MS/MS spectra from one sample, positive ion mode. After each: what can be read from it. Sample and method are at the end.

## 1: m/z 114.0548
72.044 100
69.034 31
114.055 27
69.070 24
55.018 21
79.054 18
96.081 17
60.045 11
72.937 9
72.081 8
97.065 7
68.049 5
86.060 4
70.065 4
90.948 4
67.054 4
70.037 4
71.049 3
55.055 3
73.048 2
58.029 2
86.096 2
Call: Composition C5H8NO2+; not identified further. Confidence 1.00. RT = 3.4 min.
Peak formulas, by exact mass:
114.055: C5H8NO2+ precursor
86.060: C4H8NO+ (loss of CO)
72.044: C3H6NO+ (loss of C2H2O)
70.065: C4H8N+ (loss of CO2)
69.034: C4H5O+ (loss of CH3NO)
68.049: C4H6N+ (loss of CH2O2)
60.045: C2H6NO+ (loss of C3H2O)
55.018: C3H3O+ (loss of C2H5NO)
Chance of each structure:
N-formyl-N-methylprop-2-enamide, C=CC(=O)N(C)C=O as [M+H]+: 6%
N-Acetyl-beta-alanine, CC(=O)NCCC(=O)O as [M+H-H2O]+: 5%
N-ethenyl-N-formylacetamide, C=CN(C=O)C(C)=O as [M+H]+: 3%
Glutarimide, O=C1CCCC(=O)N1 as [M+H]+: 3%
not listed: 83%

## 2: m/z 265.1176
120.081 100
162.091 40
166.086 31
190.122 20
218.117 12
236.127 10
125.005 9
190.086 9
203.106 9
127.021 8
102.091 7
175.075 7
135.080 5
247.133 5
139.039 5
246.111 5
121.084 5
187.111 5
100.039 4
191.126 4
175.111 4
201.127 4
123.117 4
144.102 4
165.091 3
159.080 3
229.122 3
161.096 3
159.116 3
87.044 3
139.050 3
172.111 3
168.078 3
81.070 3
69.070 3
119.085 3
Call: C13H17N2O4+; most likely C13H16N2O4 as [M+H]+. No structure assigned. Likely class: Carboxylic acids and derivatives. Confidence 0.97. RT = 2.5 min.
Peak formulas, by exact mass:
190.122: C12H16NO+ (loss of CHNO3)
190.086: C11H12NO2+ (loss of C2H5NO2)
175.111: C12H15O+ (loss of CH2N2O3)
175.075: C11H11O2+ (loss of C2H6N2O2)
166.086: C9H12NO2+ (loss of C4H5NO2)
162.091: C10H12NO+
139.039: C7H7O3+
135.080: C9H11O+
120.081: C8H10N+
102.091: C5H12NO+
100.039: C4H6NO2+
Chance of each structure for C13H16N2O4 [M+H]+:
2-[[(2S)-2-acetamido-3-phenylpropanoyl]amino]acetic acid, CC(=O)NC(Cc1ccccc1)C(=O)NCC(=O)O: 19%
2-[(2-acetamidoacetyl)amino]-3-phenylpropanoic acid, CC(=O)NCC(=O)NC(Cc1ccccc1)C(=O)O: 6%
not listed: 75%

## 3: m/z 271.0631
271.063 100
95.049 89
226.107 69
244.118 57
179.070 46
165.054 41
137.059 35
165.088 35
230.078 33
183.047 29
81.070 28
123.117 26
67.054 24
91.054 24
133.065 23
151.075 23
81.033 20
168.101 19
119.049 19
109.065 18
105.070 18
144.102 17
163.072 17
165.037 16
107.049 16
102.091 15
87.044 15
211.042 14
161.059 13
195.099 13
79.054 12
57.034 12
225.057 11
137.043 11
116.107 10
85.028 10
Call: Composition C12H15O5S+; not identified further. Confidence 0.96. RT = 2.9 min.
Peak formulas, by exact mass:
271.063: C12H15O5S+ precursor
225.057: C11H13O3S+ (loss of CH2O2)
211.042: C10H11O3S+ (loss of C2H4O2)
183.047: C9H11O2S+ (loss of C3H4O3)
179.070: C10H11O3+ (loss of C2H4O2S)
165.054: C9H9O3+
165.037: C9H9OS+
161.059: C10H9O2+
151.075: C9H11O2+
137.059: C8H9O2+
137.043: C8H9S+
133.065: C9H9O+
123.117: C9H15+
119.049: C8H7O+
109.065: C7H9O+
107.049: C7H7O+
105.070: C8H9+
95.049: C6H7O+
91.054: C7H7+
87.044: C4H7O2+
85.028: C4H5O2+
81.070: C6H9+
81.033: C5H5O+
79.054: C6H7+
67.054: C5H7+
57.034: C3H5O+

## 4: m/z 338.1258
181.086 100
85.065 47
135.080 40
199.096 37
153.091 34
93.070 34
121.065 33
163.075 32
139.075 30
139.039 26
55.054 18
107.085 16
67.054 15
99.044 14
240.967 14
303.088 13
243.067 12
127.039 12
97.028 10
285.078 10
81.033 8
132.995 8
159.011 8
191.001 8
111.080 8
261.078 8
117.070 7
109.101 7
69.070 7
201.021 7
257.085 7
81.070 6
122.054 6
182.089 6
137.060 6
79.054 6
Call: C13H24NO7S+; most likely C13H20O7S as [M+NH4]+. No structure assigned. Confidence 0.98. RT = 2.9 min.
Peak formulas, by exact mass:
303.088: C13H19O6S+ (loss of H2O + NH3)
285.078: C13H17O5S+ (loss of 2 H2O + NH3)
261.078: C11H17O5S+ (loss of C2H7NO2)
257.085: C12H17O4S+ (loss of CH7NO3)
243.067: C11H15O4S+ (loss of C2H9NO3)
199.096: C10H15O4+
191.001: C6H7O5S+
181.086: C10H13O3+
163.075: C10H11O2+
159.011: C6H7O3S+
153.091: C9H13O2+
139.075: C8H11O2+
139.039: C7H7O3+
137.060: C8H9O2+
135.080: C9H11O+
132.995: C4H5O3S+
127.039: C6H7O3+
121.065: C8H9O+
117.070: C9H9+
111.080: C7H11O+
109.101: C8H13+
107.085: C8H11+
99.044: C5H7O2+
97.028: C5H5O2+
93.070: C7H9+
85.065: C5H9O+
81.070: C6H9+
81.033: C5H5O+
79.054: C6H7+
69.070: C5H9+
67.054: C5H7+
55.054: C4H7+

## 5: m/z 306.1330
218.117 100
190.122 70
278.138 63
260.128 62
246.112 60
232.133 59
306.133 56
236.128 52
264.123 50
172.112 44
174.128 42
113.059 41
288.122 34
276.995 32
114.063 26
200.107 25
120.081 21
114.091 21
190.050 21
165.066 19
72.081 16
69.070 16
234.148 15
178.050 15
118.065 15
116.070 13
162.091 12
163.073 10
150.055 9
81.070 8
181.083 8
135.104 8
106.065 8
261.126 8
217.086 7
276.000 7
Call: Composition C16H20NO5+; not identified further. Confidence 1.00. RT = 3.5 min.
Peak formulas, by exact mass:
306.133: C16H20NO5+ precursor
288.122: C16H18NO4+ (loss of H2O)
278.138: C15H20NO4+ (loss of CO)
264.123: C14H18NO4+ (loss of C2H2O)
260.128: C15H18NO3+ (loss of CH2O2)
246.112: C14H16NO3+ (loss of C2H4O2)
236.128: C13H18NO3+ (loss of C3H2O2)
234.148: C14H20NO2+ (loss of C2O3)
232.133: C14H18NO2+ (loss of C2H2O3)
218.117: C13H16NO2+ (loss of C3H4O3)
217.086: C13H13O3+ (loss of C3H7NO2)
200.107: C13H14NO+
190.122: C12H16NO+
190.050: C10H8NO3+
178.050: C9H8NO3+
174.128: C12H16N+
172.112: C12H14N+
162.091: C10H12NO+
150.055: C8H8NO2+
120.081: C8H10N+
118.065: C8H8N+
116.070: C5H10NO2+
114.091: C6H12NO+
113.059: C6H9O2+
106.065: C7H8N+
81.070: C6H9+
72.081: C4H10N+
69.070: C5H9+

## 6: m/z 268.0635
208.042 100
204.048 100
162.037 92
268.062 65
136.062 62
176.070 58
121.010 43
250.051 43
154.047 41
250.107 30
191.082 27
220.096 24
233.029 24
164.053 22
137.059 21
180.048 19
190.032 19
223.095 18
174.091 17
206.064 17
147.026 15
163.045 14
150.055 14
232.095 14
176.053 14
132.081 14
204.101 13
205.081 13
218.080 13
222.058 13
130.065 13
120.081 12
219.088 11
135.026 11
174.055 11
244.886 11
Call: Composition C12H14NO4S+; not identified further. Confidence 0.97. RT = 2.5 min.
Peak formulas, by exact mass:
268.062: C12H14NO4S+ precursor
222.058: C11H12NO2S+ (loss of CH2O2)
220.096: C12H14NO3+ (loss of OS)
219.088: C12H13NO3+•
218.080: C12H12NO3+ (loss of H2OS)
208.042: C10H10NO2S+ (loss of C2H4O2)
206.064: C11H12NOS+ (loss of CH2O3)
204.101: C12H14NO2+ (loss of O2S)
204.048: C11H10NOS+ (loss of CH2O2 + H2O)
190.032: C10H8NOS+ (loss of C2H6O3)
180.048: C9H10NOS+ (loss of C3H4O3)
176.070: C10H10NO2+ (loss of C2H4O2S)
176.053: C10H10NS+ (loss of C2H4O4)
174.091: C11H12NO+ (loss of CH2O3S)
174.055: C10H8NO2+ (loss of C2H6O2S)
164.053: C9H10NS+
163.045: C9H9NS+•
162.037: C9H8NS+
150.055: C8H8NO2+
147.026: C9H7S+
137.059: C8H9O2+
135.026: C8H7S+
132.081: C9H10N+
130.065: C9H8N+
121.010: C7H5S+
120.081: C8H10N+

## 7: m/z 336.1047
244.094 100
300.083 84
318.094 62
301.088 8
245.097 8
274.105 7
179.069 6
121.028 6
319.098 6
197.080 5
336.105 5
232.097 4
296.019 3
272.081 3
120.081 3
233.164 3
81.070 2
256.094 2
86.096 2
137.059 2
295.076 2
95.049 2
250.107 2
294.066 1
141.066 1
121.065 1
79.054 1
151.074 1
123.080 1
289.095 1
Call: C14H19NNaO7+; most likely C14H19NO7 as [M+Na]+. No structure assigned. Another ion of the same compound would help confirm this. Confidence 0.92. RT = 2.5 min.
Peak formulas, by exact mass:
336.105: C14H19NNaO7+ precursor
318.094: C14H17NNaO6+ (loss of H2O)
274.105: C13H17NNaO4+ (loss of CH2O3)
244.094: C12H15NNaO3+ (loss of C2H4O4)
232.097: C13H14NO3+
197.080: C10H13O4+
179.069: C10H11O3+
121.028: C7H5O2+

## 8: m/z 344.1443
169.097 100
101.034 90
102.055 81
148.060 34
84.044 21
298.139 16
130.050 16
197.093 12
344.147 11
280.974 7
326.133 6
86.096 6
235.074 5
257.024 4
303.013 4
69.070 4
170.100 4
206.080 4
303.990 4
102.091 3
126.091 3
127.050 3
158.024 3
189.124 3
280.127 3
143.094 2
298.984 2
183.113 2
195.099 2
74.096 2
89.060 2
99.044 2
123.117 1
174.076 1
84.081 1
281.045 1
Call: C14H22N3O7+; most likely C14H21N3O7 as [M+H]+. No structure assigned. Likely class: Carboxylic acids and derivatives. Confidence 0.98. RT = 2.8 min.
Peak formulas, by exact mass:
344.147: C14H22N3O7+ precursor
326.133: C14H20N3O6+ (loss of H2O)
298.139: C13H20N3O5+ (loss of CH2O2)
169.097: C8H13N2O2+
148.060: C5H10NO4+
130.050: C5H8NO3+
102.055: C4H8NO2+
101.034: C3H5N2O2+
86.096: C5H12N+
84.044: C4H6NO+

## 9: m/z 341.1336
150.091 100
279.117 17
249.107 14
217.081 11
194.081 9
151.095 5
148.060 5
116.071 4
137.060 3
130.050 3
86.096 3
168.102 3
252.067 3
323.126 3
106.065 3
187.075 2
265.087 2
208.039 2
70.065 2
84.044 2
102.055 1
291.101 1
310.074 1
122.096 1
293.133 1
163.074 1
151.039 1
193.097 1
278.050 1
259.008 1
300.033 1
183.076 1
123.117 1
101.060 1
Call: C15H21N2O7+ fits the precursor and fragments; [M+H]+ of C15H20N2O7. Structure not assigned. RT = 3.1 min.
Peak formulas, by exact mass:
249.107: C9H17N2O6+ (loss of C6H4O)
217.081: C8H13N2O5+
194.081: C10H12NO3+
150.091: C9H12NO+
148.060: C5H10NO4+

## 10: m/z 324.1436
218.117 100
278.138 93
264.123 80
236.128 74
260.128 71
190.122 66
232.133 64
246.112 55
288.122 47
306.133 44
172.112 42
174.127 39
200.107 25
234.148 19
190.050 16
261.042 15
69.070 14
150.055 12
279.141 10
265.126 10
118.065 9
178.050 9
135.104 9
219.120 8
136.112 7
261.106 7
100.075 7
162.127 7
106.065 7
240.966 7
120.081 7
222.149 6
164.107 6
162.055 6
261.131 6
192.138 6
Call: C16H22NO6+; most likely C16H21NO6 as [M+H]+. No structure assigned. Confidence 0.88. RT = 3.4 min.
Peak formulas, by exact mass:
306.133: C16H20NO5+ (loss of H2O)
288.122: C16H18NO4+ (loss of 2 H2O)
278.138: C15H20NO4+ (loss of CH2O2)
264.123: C14H18NO4+ (loss of C2H4O2)
260.128: C15H18NO3+ (loss of CH2O2 + H2O)
246.112: C14H16NO3+ (loss of C2H6O3)
236.128: C13H18NO3+ (loss of C3H4O3)
234.148: C14H20NO2+ (loss of C2H2O4)
232.133: C14H18NO2+ (loss of C2H4O4)
222.149: C13H20NO2+
218.117: C13H16NO2+
200.107: C13H14NO+
192.138: C12H18NO+
190.122: C12H16NO+
190.050: C10H8NO3+
178.050: C9H8NO3+
174.127: C12H16N+
172.112: C12H14N+
164.107: C10H14NO+
162.127: C11H16N+
162.055: C9H8NO2+
150.055: C8H8NO2+
136.112: C9H14N+
120.081: C8H10N+
118.065: C8H8N+
106.065: C7H8N+
100.075: C5H10NO+
69.070: C5H9+

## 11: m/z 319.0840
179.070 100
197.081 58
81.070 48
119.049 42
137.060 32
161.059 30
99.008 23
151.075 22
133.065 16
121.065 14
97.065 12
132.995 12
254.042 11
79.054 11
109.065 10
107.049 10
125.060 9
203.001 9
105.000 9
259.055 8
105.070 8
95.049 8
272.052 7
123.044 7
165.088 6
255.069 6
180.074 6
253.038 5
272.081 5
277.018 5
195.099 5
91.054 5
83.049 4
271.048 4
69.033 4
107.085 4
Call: Composition C13H19O7S+; not identified further. Another ion of the same compound would help confirm this. Confidence 0.93. RT = 2.6 min.
Peak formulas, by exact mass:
255.069: C12H15O4S+ (loss of CH2O2 + H2O)
203.001: C7H7O5S+
197.081: C10H13O4+
179.070: C10H11O3+
161.059: C10H9O2+
151.075: C9H11O2+
137.060: C8H9O2+
133.065: C9H9O+
132.995: C4H5O3S+
125.060: C7H9O2+
123.044: C7H7O2+
121.065: C8H9O+
119.049: C8H7O+
109.065: C7H9O+
107.049: C7H7O+
105.070: C8H9+
105.000: C3H5O2S+
99.008: C4H3O3+
97.065: C6H9O+
95.049: C6H7O+
91.054: C7H7+
83.049: C5H7O+
81.070: C6H9+
79.054: C6H7+

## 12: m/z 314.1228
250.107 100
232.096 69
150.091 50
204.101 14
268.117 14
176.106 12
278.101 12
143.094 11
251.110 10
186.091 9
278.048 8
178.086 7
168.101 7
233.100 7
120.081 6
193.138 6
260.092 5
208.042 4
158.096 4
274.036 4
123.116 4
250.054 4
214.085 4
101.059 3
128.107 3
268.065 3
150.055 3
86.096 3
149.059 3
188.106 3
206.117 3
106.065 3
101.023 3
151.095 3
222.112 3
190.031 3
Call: C14H20NO7+; most likely C14H19NO7 as [M+H]+. No structure assigned. Confidence 0.99. RT = 2.5 min.
Peak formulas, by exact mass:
278.101: C14H16NO5+ (loss of 2 H2O)
268.117: C13H18NO5+ (loss of CH2O2)
260.092: C14H14NO4+ (loss of 3 H2O)
250.107: C13H16NO4+ (loss of CH2O2 + H2O)
232.096: C13H14NO3+ (loss of CH6O4)
204.101: C12H14NO2+
186.091: C12H12NO+
178.086: C10H12NO2+
176.106: C11H14NO+
168.101: C9H14NO2+
150.091: C9H12NO+
120.081: C8H10N+

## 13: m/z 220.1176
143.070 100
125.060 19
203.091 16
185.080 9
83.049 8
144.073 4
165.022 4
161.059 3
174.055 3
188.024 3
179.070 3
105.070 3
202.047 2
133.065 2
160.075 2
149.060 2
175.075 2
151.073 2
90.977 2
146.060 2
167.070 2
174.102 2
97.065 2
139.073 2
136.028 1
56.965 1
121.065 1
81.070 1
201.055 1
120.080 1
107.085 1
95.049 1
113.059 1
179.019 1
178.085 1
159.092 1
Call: C9H18NO5+; most likely C9H14O5 as [M+NH4]+. No structure assigned. Confidence 0.97. RT = 2.3 min.
Peak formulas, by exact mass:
203.091: C9H15O5+ (loss of NH3)
185.080: C9H13O4+ (loss of H2O + NH3)
143.070: C7H11O3+ (loss of C2H7NO2)
125.060: C7H9O2+ (loss of C2H9NO3)
83.049: C5H7O+

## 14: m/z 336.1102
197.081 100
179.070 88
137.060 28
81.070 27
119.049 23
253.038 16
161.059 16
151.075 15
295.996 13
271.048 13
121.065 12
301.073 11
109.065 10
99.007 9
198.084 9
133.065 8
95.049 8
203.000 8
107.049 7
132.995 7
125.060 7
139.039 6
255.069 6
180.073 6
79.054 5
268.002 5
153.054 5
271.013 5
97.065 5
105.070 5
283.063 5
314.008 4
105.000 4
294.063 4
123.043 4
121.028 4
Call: C13H22NO7S+; most likely C13H18O7S as [M+NH4]+. No structure assigned. Confidence 0.95. RT = 2.6 min.
Peak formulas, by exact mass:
301.073: C13H17O6S+ (loss of H2O + NH3)
294.063: C10H16NO7S+ (loss of C3H6)
283.063: C13H15O5S+ (loss of 2 H2O + NH3)
255.069: C12H15O4S+ (loss of CH7NO3)
253.038: C8H13O7S+ (loss of C5H9N)
203.000: C7H7O5S+
197.081: C10H13O4+
179.070: C10H11O3+
161.059: C10H9O2+
153.054: C8H9O3+
151.075: C9H11O2+
139.039: C7H7O3+
137.060: C8H9O2+
133.065: C9H9O+
132.995: C4H5O3S+
125.060: C7H9O2+
121.065: C8H9O+
119.049: C8H7O+
109.065: C7H9O+
107.049: C7H7O+
105.070: C8H9+
105.000: C3H5O2S+
99.007: C4H3O3+
97.065: C6H9O+
95.049: C6H7O+
81.070: C6H9+
79.054: C6H7+

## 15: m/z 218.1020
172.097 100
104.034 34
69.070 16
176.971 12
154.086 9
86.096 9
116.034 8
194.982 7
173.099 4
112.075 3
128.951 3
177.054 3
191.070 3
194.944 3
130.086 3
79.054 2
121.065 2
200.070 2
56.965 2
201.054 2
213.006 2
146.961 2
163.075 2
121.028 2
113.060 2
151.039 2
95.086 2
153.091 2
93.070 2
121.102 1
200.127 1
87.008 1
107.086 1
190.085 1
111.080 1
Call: C9H16NO5+; most likely C9H15NO5 as [M+H]+. No structure assigned. Likely class: Carboxylic acids and derivatives. Confidence 0.97. RT = 2.1 min.
Peak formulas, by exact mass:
172.097: C8H14NO3+ (loss of CH2O2)
154.086: C8H12NO2+ (loss of CH2O2 + H2O)
116.034: C4H6NO3+
104.034: C3H6NO3+
86.096: C5H12N+
69.070: C5H9+

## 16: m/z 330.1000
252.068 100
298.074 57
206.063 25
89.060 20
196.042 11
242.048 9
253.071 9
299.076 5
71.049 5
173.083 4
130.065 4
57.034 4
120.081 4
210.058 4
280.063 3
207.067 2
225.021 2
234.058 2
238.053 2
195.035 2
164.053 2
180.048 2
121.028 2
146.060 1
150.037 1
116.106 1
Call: C14H20NO6S+; most likely C14H19NO6S as [M+H]+. No structure assigned. Confidence 0.97. RT = 2.0 min.
Peak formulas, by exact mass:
298.074: C13H16NO5S+ (loss of CH4O)
252.068: C12H14NO3S+ (loss of C2H6O3)
242.048: C10H12NO4S+ (loss of C4H8O2)
206.063: C11H12NOS+
196.042: C9H10NO2S+
130.065: C9H8N+
89.060: C4H9O2+
71.049: C4H7O+
57.034: C3H5O+

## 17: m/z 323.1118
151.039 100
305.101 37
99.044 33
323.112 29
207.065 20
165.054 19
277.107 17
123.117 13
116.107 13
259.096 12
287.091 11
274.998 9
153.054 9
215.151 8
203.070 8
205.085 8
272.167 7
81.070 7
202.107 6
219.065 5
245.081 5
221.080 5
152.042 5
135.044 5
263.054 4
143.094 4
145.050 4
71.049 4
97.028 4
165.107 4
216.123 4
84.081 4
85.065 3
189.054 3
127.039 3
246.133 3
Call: C16H19O7+; most likely C16H18O7 as [M+H]+. No structure assigned. Confidence 0.78. RT = 3.0 min.
Peak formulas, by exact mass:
323.112: C16H19O7+ precursor
305.101: C16H17O6+ (loss of H2O)
287.091: C16H15O5+ (loss of 2 H2O)
277.107: C15H17O5+ (loss of CH2O2)
263.054: C13H11O6+ (loss of C3H8O)
259.096: C15H15O4+ (loss of CH2O2 + H2O)
245.081: C14H13O4+ (loss of C2H6O3)
221.080: C12H13O4+
219.065: C12H11O4+
207.065: C11H11O4+
205.085: C12H13O3+
203.070: C12H11O3+
165.054: C9H9O3+
153.054: C8H9O3+
151.039: C8H7O3+
145.050: C6H9O4+
135.044: C8H7O2+
123.117: C9H15+
99.044: C5H7O2+
81.070: C6H9+
71.049: C4H7O+

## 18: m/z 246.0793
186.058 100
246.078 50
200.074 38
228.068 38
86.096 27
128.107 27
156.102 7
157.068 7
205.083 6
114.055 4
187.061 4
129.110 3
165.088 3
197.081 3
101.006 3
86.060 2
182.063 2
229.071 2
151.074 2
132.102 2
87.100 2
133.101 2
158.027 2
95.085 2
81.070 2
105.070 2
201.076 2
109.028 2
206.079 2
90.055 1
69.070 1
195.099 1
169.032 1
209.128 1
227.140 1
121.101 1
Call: C10H16NO4S+; most likely C10H15NO4S as [M+H]+. No structure assigned. Confidence 0.92. RT = 2.6 min.
Peak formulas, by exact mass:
246.078: C10H16NO4S+ precursor
228.068: C10H14NO3S+ (loss of H2O)
200.074: C9H14NO2S+ (loss of CH2O2)
186.058: C8H12NO2S+ (loss of C2H4O2)
157.068: C8H13OS+ (loss of C2H3NO3)
156.102: C8H14NO2+ (loss of C2H2O2S)
128.107: C7H14NO+
114.055: C5H8NO2+
86.096: C5H12N+

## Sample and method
Organism or sample type: Alternaria
Instrument: Q Exactive
Study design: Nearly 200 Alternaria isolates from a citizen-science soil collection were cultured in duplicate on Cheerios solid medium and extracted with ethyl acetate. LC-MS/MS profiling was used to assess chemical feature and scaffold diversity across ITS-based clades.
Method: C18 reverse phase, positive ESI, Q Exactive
Time: 3 weeks
Extract: ethyl acetate
Material: fungal culture extract
Title: Chemical and Genetic Fungal Diversity
